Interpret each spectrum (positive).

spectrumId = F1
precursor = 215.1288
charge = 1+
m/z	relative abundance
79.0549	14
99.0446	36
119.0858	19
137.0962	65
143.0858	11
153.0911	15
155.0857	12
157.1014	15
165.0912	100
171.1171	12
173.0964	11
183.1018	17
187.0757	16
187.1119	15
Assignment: Likely formula C11H18O4 ([M+H]+, ion C11H19O4+). tR 5.7 min.
Peaks: m/z 79.0549 C6H7+; m/z 99.0446 C5H7O2+; m/z 119.0858 C9H11+ (loss of C2H8O4); m/z 137.0962 C9H13O+ (loss of C2H6O3); m/z 143.0858 C11H11+ (loss of H8O4); m/z 153.0911 C9H13O2+ (loss of C2H6O2); m/z 165.0912 C10H13O2+ (loss of CH6O2); m/z 183.1018 C10H15O3+ (loss of CH4O)

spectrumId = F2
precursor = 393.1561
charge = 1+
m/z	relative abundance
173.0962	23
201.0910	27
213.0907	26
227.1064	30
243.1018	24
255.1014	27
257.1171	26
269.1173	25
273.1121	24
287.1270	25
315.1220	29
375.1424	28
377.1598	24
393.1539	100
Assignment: Likely formula C20H24O8 ([M+H]+, ion C20H25O8+). tR 5.7 min.
Peaks: m/z 173.0962 C12H13O+; m/z 201.0910 C13H13O2+; m/z 213.0907 C14H13O2+; m/z 227.1064 C15H15O2+; m/z 243.1018 C15H15O3+; m/z 255.1014 C16H15O3+; m/z 257.1171 C16H17O3+; m/z 269.1173 C17H17O3+; m/z 273.1121 C16H17O4+; m/z 287.1270 C17H19O4+; m/z 315.1220 C18H19O5+ (loss of C2H6O3); m/z 393.1539 precursor

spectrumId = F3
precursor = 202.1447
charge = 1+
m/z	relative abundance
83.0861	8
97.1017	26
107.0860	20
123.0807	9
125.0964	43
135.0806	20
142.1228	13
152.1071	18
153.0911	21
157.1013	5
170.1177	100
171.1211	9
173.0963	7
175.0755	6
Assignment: Likely formula C10H19NO3 ([M+H]+, ion C10H20NO3+). Class: Fatty Acyls. tR 5.7 min.
Peaks: m/z 83.0861 C6H11+; m/z 97.1017 C7H13+; m/z 107.0860 C8H11+ (loss of C2H9NO3); m/z 123.0807 C8H11O+ (loss of C2H9NO2); m/z 125.0964 C8H13O+ (loss of C2H7NO2); m/z 135.0806 C9H11O+ (loss of CH9NO2); m/z 142.1228 C8H16NO+ (loss of C2H4O2); m/z 152.1071 C9H14NO+ (loss of CH6O2); m/z 153.0911 C9H13O2+ (loss of CH7NO); m/z 170.1177 C9H16NO2+ (loss of CH4O)
Candidates for C10H19NO3 [M+H]+, with the chance of each: methyl 9-amino-9-oxononanoate, COC(=O)CCCCCCCC(N)=O, p=0.42; 10-amino-10-oxodecanoic acid, NC(=O)CCCCCCCCC(=O)O, p=0.03; 8-amino-3,6-dimethyl-8-oxooctanoic acid, CC(CCC(C)CC(=O)O)CC(N)=O, p=0.03; none of these, p=0.52

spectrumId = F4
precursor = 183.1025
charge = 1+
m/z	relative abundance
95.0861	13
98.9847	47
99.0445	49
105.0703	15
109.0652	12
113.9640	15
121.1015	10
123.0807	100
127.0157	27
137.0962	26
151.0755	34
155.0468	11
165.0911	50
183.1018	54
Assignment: Composition C10H15O3+; not identified further. tR 5.7 min.
Peaks: m/z 95.0861 C7H11+ (loss of C3H4O3); m/z 99.0445 C5H7O2+ (loss of C5H8O); m/z 105.0703 C8H9+ (loss of C2H6O3); m/z 109.0652 C7H9O+ (loss of C3H6O2); m/z 121.1015 C9H13+ (loss of CH2O3); m/z 123.0807 C8H11O+ (loss of C2H4O2); m/z 137.0962 C9H13O+ (loss of CH2O2); m/z 151.0755 C9H11O2+ (loss of CH4O); m/z 165.0911 C10H13O2+ (loss of H2O); m/z 183.1018 precursor

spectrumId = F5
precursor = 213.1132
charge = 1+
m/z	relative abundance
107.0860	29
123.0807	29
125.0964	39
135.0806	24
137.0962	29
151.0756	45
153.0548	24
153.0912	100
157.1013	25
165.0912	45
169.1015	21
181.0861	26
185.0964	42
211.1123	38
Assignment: Likely formula C11H16O4 ([M+H]+, ion C11H17O4+). tR 5.7 min.
Peaks: m/z 107.0860 C8H11+; m/z 123.0807 C8H11O+ (loss of C3H6O3); m/z 125.0964 C8H13O+ (loss of C3H4O3); m/z 135.0806 C9H11O+ (loss of C2H6O3); m/z 137.0962 C9H13O+ (loss of C2H4O3); m/z 151.0756 C9H11O2+ (loss of C2H6O2); m/z 153.0548 C8H9O3+ (loss of C3H8O); m/z 153.0912 C9H13O2+ (loss of C2H4O2); m/z 165.0912 C10H13O2+ (loss of CH4O2); m/z 181.0861 C10H13O3+ (loss of CH4O)

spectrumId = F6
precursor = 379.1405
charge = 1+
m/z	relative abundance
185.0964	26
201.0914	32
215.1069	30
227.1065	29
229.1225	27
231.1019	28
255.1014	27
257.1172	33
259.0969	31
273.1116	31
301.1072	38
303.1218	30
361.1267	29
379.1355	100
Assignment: No annotation. tR 5.7 min.

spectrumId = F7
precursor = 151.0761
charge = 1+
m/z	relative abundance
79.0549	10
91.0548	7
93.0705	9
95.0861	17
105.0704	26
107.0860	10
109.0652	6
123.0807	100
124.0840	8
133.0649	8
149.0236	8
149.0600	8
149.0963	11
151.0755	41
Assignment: Composition C9H11O2+; not identified further. tR 5.8 min.
Peaks: m/z 79.0549 C6H7+ (loss of C3H4O2); m/z 91.0548 C7H7+ (loss of C2H4O2); m/z 93.0705 C7H9+ (loss of C2H2O2); m/z 95.0861 C7H11+ (loss of C2O2); m/z 105.0704 C8H9+ (loss of CH2O2); m/z 107.0860 C8H11+ (loss of CO2); m/z 109.0652 C7H9O+ (loss of C2H2O); m/z 123.0807 C8H11O+ (loss of CO); m/z 133.0649 C9H9O+ (loss of H2O); m/z 151.0755 precursor

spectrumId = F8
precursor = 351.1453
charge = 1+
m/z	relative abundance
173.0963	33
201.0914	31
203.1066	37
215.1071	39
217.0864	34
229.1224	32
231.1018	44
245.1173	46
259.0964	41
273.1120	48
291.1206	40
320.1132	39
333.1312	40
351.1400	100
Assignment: Unassigned. tR 5.8 min.

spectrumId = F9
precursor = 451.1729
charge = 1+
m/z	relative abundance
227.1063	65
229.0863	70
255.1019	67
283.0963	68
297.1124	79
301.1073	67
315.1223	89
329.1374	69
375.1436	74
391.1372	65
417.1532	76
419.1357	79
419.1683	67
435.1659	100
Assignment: Unknown. tR 5.8 min.

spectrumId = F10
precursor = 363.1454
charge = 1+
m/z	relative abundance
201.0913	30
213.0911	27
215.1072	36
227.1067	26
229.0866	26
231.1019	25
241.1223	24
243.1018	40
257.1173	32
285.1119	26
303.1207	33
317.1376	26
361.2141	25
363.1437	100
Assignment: Likely formula C19H22O7 ([M+H]+, ion C19H23O7+). tR 5.8 min.
Peaks: m/z 201.0913 C13H13O2+; m/z 213.0911 C14H13O2+; m/z 215.1072 C14H15O2+; m/z 227.1067 C15H15O2+; m/z 229.0866 C14H13O3+; m/z 231.1019 C14H15O3+; m/z 241.1223 C16H17O2+; m/z 243.1018 C15H15O3+; m/z 257.1173 C16H17O3+; m/z 285.1119 C17H17O4+ (loss of C2H6O3); m/z 317.1376 C18H21O5+ (loss of CH2O2); m/z 363.1437 precursor

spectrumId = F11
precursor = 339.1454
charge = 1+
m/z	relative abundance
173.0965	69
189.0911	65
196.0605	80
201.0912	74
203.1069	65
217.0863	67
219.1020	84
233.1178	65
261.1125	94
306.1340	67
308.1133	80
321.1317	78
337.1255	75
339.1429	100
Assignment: Likely formula C17H22O7 ([M+H]+, ion C17H23O7+). tR 5.8 min.
Peaks: m/z 173.0965 C12H13O+; m/z 189.0911 C12H13O2+; m/z 201.0912 C13H13O2+; m/z 203.1069 C13H15O2+; m/z 217.0863 C13H13O3+; m/z 219.1020 C13H15O3+; m/z 233.1178 C14H17O3+; m/z 261.1125 C15H17O4+ (loss of C2H6O3); m/z 339.1429 precursor

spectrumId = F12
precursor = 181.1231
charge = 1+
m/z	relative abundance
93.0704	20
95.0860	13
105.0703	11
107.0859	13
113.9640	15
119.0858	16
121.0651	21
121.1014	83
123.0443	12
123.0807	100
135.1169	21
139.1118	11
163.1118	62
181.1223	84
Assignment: Composition C11H17O2+; not identified further. tR 5.8 min.
Peaks: m/z 93.0704 C7H9+ (loss of C4H8O2); m/z 95.0860 C7H11+ (loss of C4H6O2); m/z 105.0703 C8H9+ (loss of C3H8O2); m/z 107.0859 C8H11+ (loss of C3H6O2); m/z 119.0858 C9H11+ (loss of C2H6O2); m/z 121.0651 C8H9O+ (loss of C3H8O); m/z 121.1014 C9H13+ (loss of C2H4O2); m/z 123.0443 C7H7O2+ (loss of C4H10); m/z 123.0807 C8H11O+ (loss of C3H6O); m/z 135.1169 C10H15+ (loss of CH2O2); m/z 139.1118 C9H15O+ (loss of C2H2O); m/z 163.1118 C11H15O+ (loss of H2O); m/z 181.1223 precursor

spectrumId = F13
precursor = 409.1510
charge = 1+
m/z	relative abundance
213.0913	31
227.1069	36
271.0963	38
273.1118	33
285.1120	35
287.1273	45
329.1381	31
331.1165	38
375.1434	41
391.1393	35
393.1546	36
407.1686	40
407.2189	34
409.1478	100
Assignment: Composition C20H25O9+; not identified further. tR 5.8 min.
Peaks: m/z 213.0913 C14H13O2+; m/z 227.1069 C15H15O2+; m/z 271.0963 C16H15O4+; m/z 273.1118 C16H17O4+; m/z 285.1120 C17H17O4+; m/z 287.1273 C17H19O4+; m/z 329.1381 C19H21O5+ (loss of CH4O4); m/z 391.1393 C20H23O8+ (loss of H2O); m/z 409.1478 precursor

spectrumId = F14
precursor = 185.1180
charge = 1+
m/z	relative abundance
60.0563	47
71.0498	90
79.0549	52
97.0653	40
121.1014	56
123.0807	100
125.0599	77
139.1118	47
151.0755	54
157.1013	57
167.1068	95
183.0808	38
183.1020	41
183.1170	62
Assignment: Composition C10H17O3+; not identified further. tR 5.8 min.
Peaks: m/z 71.0498 C4H7O+; m/z 79.0549 C6H7+; m/z 97.0653 C6H9O+ (loss of C4H8O2); m/z 121.1014 C9H13+ (loss of CH2O2 + H2O); m/z 123.0807 C8H11O+ (loss of C2H6O2); m/z 125.0599 C7H9O2+ (loss of C3H8O); m/z 139.1118 C9H15O+ (loss of CH2O2); m/z 151.0755 C9H11O2+ (loss of CH6O); m/z 167.1068 C10H15O2+ (loss of H2O)

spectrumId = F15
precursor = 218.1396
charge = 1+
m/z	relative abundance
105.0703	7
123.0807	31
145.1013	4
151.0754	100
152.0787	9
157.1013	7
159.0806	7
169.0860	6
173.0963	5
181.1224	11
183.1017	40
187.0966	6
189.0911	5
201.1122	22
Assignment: Likely formula C10H16O4 ([M+NH4]+, ion C10H20NO4+). tR 5.8 min.
Peaks: m/z 105.0703 C8H9+; m/z 123.0807 C8H11O+ (loss of C2H9NO3); m/z 151.0754 C9H11O2+ (loss of CH9NO2); m/z 169.0860 C9H13O3+ (loss of CH7NO); m/z 183.1017 C10H15O3+ (loss of H2O + NH3); m/z 187.0966 C9H15O4+ (loss of CH5N); m/z 201.1122 C10H17O4+ (loss of NH3)
Candidates for C10H16O4 [M+NH4]+, with the chance of each: methyl 5-(5-oxooxolan-2-yl)pentanoate, COC(=O)CCCCC1CCC(=O)O1, p=0.10; none of these, p=0.90

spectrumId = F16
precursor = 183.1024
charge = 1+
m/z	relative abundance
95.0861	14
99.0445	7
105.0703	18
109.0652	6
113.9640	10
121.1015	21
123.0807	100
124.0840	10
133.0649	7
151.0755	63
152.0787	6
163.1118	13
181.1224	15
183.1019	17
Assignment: Composition C10H15O3+; not identified further. May be an in-source fragment. tR 5.8 min.
Peaks: m/z 95.0861 C7H11+ (loss of C3H4O3); m/z 99.0445 C5H7O2+ (loss of C5H8O); m/z 105.0703 C8H9+ (loss of C2H6O3); m/z 109.0652 C7H9O+ (loss of C3H6O2); m/z 121.1015 C9H13+ (loss of CH2O3); m/z 123.0807 C8H11O+ (loss of C2H4O2); m/z 133.0649 C9H9O+ (loss of CH6O2); m/z 151.0755 C9H11O2+ (loss of CH4O); m/z 183.1019 precursor

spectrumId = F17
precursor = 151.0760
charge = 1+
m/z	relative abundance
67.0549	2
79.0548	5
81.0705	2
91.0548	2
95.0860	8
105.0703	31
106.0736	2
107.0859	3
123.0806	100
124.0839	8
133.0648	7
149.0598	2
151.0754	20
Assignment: Composition C9H11O2+; not identified further. tR 5.9 min.
Peaks: m/z 79.0548 C6H7+ (loss of C3H4O2); m/z 95.0860 C7H11+ (loss of C2O2); m/z 105.0703 C8H9+ (loss of CH2O2); m/z 123.0806 C8H11O+ (loss of CO); m/z 133.0648 C9H9O+ (loss of H2O); m/z 151.0754 precursor

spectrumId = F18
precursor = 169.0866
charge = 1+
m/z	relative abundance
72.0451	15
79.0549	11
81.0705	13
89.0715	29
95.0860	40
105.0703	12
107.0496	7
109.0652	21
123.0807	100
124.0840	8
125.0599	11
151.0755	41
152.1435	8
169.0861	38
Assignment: Composition C9H13O3+; not identified further. tR 5.9 min.
Peaks: m/z 79.0549 C6H7+ (loss of C3H6O3); m/z 81.0705 C6H9+ (loss of C3H4O3); m/z 95.0860 C7H11+ (loss of C2H2O3); m/z 105.0703 C8H9+ (loss of CH2O2 + H2O); m/z 107.0496 C7H7O+ (loss of C2H6O2); m/z 109.0652 C7H9O+ (loss of C2H4O2); m/z 123.0807 C8H11O+ (loss of CH2O2); m/z 125.0599 C7H9O2+ (loss of C2H4O); m/z 151.0755 C9H11O2+ (loss of H2O); m/z 169.0861 precursor

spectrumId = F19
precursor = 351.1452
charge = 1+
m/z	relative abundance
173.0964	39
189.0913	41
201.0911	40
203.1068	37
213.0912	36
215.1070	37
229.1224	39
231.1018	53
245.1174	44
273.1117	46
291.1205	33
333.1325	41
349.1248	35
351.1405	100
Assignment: Unassigned. tR 5.9 min.

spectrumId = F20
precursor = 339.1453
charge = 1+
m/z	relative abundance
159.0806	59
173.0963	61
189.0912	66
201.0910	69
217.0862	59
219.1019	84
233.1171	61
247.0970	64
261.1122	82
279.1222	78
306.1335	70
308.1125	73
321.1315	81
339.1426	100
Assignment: Likely formula C17H22O7 ([M+H]+, ion C17H23O7+). tR 5.9 min.
Peaks: m/z 159.0806 C11H11O+; m/z 173.0963 C12H13O+; m/z 189.0912 C12H13O2+; m/z 201.0910 C13H13O2+; m/z 217.0862 C13H13O3+; m/z 219.1019 C13H15O3+; m/z 233.1171 C14H17O3+; m/z 247.0970 C14H15O4+ (loss of C3H8O3); m/z 261.1122 C15H17O4+ (loss of C2H6O3); m/z 279.1222 C15H19O5+ (loss of C2H4O2); m/z 339.1426 precursor

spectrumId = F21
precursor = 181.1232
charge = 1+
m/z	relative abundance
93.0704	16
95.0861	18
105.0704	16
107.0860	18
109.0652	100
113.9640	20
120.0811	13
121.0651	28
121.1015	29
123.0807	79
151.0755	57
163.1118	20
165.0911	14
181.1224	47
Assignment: The ion is best explained as C11H17O2+. tR 5.9 min.
Peaks: m/z 93.0704 C7H9+ (loss of C4H8O2); m/z 95.0861 C7H11+ (loss of C4H6O2); m/z 105.0704 C8H9+ (loss of C3H8O2); m/z 107.0860 C8H11+ (loss of C3H6O2); m/z 109.0652 C7H9O+ (loss of C4H8O); m/z 121.0651 C8H9O+ (loss of C3H8O); m/z 121.1015 C9H13+ (loss of C2H4O2); m/z 123.0807 C8H11O+ (loss of C3H6O); m/z 151.0755 C9H11O2+ (loss of C2H6); m/z 163.1118 C11H15O+ (loss of H2O); m/z 165.0911 C10H13O2+ (loss of CH4); m/z 181.1224 precursor

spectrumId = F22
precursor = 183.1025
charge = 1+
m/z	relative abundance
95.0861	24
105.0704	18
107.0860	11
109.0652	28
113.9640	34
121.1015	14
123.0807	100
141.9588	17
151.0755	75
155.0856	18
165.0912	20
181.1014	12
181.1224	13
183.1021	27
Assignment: Composition C10H15O3+; not identified further. tR 5.9 min.
Peaks: m/z 95.0861 C7H11+ (loss of C3H4O3); m/z 105.0704 C8H9+ (loss of C2H6O3); m/z 107.0860 C8H11+ (loss of C2H4O3); m/z 109.0652 C7H9O+ (loss of C3H6O2); m/z 121.1015 C9H13+ (loss of CH2O3); m/z 123.0807 C8H11O+ (loss of C2H4O2); m/z 151.0755 C9H11O2+ (loss of CH4O); m/z 165.0912 C10H13O2+ (loss of H2O); m/z 183.1021 precursor

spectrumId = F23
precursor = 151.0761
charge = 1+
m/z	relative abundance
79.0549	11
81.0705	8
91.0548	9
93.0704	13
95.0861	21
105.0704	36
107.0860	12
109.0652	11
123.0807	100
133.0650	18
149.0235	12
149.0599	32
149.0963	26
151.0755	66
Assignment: Composition C9H11O2+; not identified further. tR 5.9 min.
Peaks: m/z 79.0549 C6H7+ (loss of C3H4O2); m/z 81.0705 C6H9+ (loss of C3H2O2); m/z 91.0548 C7H7+ (loss of C2H4O2); m/z 93.0704 C7H9+ (loss of C2H2O2); m/z 95.0861 C7H11+ (loss of C2O2); m/z 105.0704 C8H9+ (loss of CH2O2); m/z 107.0860 C8H11+ (loss of CO2); m/z 109.0652 C7H9O+ (loss of C2H2O); m/z 123.0807 C8H11O+ (loss of CO); m/z 133.0650 C9H9O+ (loss of H2O); m/z 151.0755 precursor

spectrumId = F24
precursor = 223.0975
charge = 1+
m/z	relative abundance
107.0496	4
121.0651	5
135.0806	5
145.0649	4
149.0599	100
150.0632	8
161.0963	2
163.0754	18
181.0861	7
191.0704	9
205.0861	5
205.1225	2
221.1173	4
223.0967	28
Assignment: Composition C12H15O4+; not identified further. tR 6.0 min.
Peaks: m/z 121.0651 C8H9O+; m/z 135.0806 C9H11O+ (loss of C3H4O3); m/z 149.0599 C9H9O2+ (loss of C3H6O2); m/z 163.0754 C10H11O2+ (loss of C2H4O2); m/z 181.0861 C10H13O3+ (loss of C2H2O); m/z 191.0704 C11H11O3+ (loss of CH4O); m/z 205.0861 C12H13O3+ (loss of H2O); m/z 223.0967 precursor

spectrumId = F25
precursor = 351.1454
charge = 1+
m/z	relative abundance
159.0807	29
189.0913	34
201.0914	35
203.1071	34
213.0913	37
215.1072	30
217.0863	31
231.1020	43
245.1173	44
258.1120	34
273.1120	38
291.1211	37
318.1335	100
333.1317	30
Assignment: Not annotated. tR 6.0 min.

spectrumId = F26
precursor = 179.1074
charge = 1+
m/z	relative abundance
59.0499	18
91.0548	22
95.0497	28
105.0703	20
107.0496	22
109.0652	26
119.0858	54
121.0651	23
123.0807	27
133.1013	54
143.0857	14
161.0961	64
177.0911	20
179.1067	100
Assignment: Formula only (level 4): ion C11H15O2+; adduct uncertain. tR 6.0 min.
Peaks: m/z 59.0499 C3H7O+; m/z 91.0548 C7H7+ (loss of C4H8O2); m/z 95.0497 C6H7O+ (loss of C5H8O); m/z 105.0703 C8H9+ (loss of C3H6O2); m/z 107.0496 C7H7O+ (loss of C4H8O); m/z 109.0652 C7H9O+ (loss of C4H6O); m/z 119.0858 C9H11+ (loss of C2H4O2); m/z 121.0651 C8H9O+ (loss of C3H6O); m/z 123.0807 C8H11O+ (loss of C3H4O); m/z 133.1013 C10H13+ (loss of CH2O2); m/z 143.0857 C11H11+ (loss of 2 H2O); m/z 161.0961 C11H13O+ (loss of H2O); m/z 179.1067 precursor

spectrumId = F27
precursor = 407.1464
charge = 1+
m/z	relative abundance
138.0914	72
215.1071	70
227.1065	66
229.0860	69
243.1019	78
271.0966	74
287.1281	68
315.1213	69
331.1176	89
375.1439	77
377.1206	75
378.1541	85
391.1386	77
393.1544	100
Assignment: No confident match or formula. tR 6.0 min.

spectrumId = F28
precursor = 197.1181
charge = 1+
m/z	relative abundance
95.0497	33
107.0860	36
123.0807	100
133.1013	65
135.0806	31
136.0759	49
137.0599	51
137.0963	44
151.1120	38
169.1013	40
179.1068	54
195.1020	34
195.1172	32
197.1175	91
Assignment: Composition C11H17O3+; not identified further. tR 6.0 min.
Peaks: m/z 95.0497 C6H7O+; m/z 107.0860 C8H11+ (loss of C3H6O3); m/z 123.0807 C8H11O+ (loss of C3H6O2); m/z 133.1013 C10H13+ (loss of CH2O2 + H2O); m/z 135.0806 C9H11O+ (loss of C2H6O2); m/z 137.0599 C8H9O2+ (loss of C3H8O); m/z 137.0963 C9H13O+ (loss of C2H4O2); m/z 151.1120 C10H15O+ (loss of CH2O2); m/z 179.1068 C11H15O2+ (loss of H2O); m/z 197.1175 precursor

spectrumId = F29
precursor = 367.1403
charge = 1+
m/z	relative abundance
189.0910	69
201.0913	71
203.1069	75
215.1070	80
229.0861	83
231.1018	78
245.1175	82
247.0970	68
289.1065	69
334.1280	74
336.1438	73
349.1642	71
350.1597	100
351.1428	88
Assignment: Not annotated. tR 6.0 min.

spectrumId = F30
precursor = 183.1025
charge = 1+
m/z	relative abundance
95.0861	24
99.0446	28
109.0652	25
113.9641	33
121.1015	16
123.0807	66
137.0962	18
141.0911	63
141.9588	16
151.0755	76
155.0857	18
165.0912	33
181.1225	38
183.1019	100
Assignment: Composition C10H15O3+; not identified further. tR 6.0 min.
Peaks: m/z 95.0861 C7H11+ (loss of C3H4O3); m/z 99.0446 C5H7O2+ (loss of C5H8O); m/z 109.0652 C7H9O+ (loss of C3H6O2); m/z 121.1015 C9H13+ (loss of CH2O3); m/z 123.0807 C8H11O+ (loss of C2H4O2); m/z 137.0962 C9H13O+ (loss of CH2O2); m/z 141.0911 C8H13O2+ (loss of C2H2O); m/z 151.0755 C9H11O2+ (loss of CH4O); m/z 165.0912 C10H13O2+ (loss of H2O); m/z 183.1019 precursor

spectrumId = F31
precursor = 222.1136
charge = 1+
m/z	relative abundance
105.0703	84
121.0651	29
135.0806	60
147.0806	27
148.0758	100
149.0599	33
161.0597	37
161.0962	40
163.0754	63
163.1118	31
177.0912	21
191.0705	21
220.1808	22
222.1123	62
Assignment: Likely formula C12H15NO3 ([M+H]+, ion C12H16NO3+). tR 6.0 min.
Peaks: m/z 105.0703 C8H9+; m/z 121.0651 C8H9O+; m/z 135.0806 C9H11O+ (loss of C3H5NO2); m/z 147.0806 C10H11O+ (loss of C2H5NO2); m/z 148.0758 C9H10NO+ (loss of C3H6O2); m/z 149.0599 C9H9O2+ (loss of C3H7NO); m/z 161.0597 C10H9O2+ (loss of C2H7NO); m/z 161.0962 C11H13O+ (loss of CH3NO2); m/z 163.0754 C10H11O2+ (loss of C2H5NO); m/z 163.1118 C11H15O+ (loss of CHNO2); m/z 177.0912 C11H13O2+ (loss of CH3NO); m/z 191.0705 C11H11O3+ (loss of CH5N); m/z 222.1123 precursor

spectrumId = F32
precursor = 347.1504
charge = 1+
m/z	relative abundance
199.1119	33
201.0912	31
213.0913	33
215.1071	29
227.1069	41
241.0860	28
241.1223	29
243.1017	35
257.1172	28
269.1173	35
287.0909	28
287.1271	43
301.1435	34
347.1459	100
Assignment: Unknown. tR 6.0 min.

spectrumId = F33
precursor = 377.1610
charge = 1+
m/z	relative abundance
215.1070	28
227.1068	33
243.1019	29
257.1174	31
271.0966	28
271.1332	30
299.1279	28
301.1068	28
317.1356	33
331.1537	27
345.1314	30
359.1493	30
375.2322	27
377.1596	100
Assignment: Likely formula C20H24O7 ([M+H]+, ion C20H25O7+). tR 6.1 min.
Peaks: m/z 215.1070 C14H15O2+; m/z 227.1068 C15H15O2+; m/z 243.1019 C15H15O3+; m/z 257.1174 C16H17O3+; m/z 271.0966 C16H15O4+; m/z 271.1332 C17H19O3+; m/z 299.1279 C18H19O4+ (loss of C2H6O3); m/z 301.1068 C17H17O5+ (loss of C3H8O2); m/z 331.1537 C19H23O5+ (loss of CH2O2); m/z 359.1493 C20H23O6+ (loss of H2O); m/z 377.1596 precursor

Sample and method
Listed for the study as a whole: Synechococcus, environmental samples
Instrument: Q Exactive HF-X
Preparation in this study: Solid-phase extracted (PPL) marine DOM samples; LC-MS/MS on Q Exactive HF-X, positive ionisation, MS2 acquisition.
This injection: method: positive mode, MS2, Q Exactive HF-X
Study: DOM Interlab-LCMS 2021 - lab 18
Tags: DOM, Interlab LCMS
MassIVE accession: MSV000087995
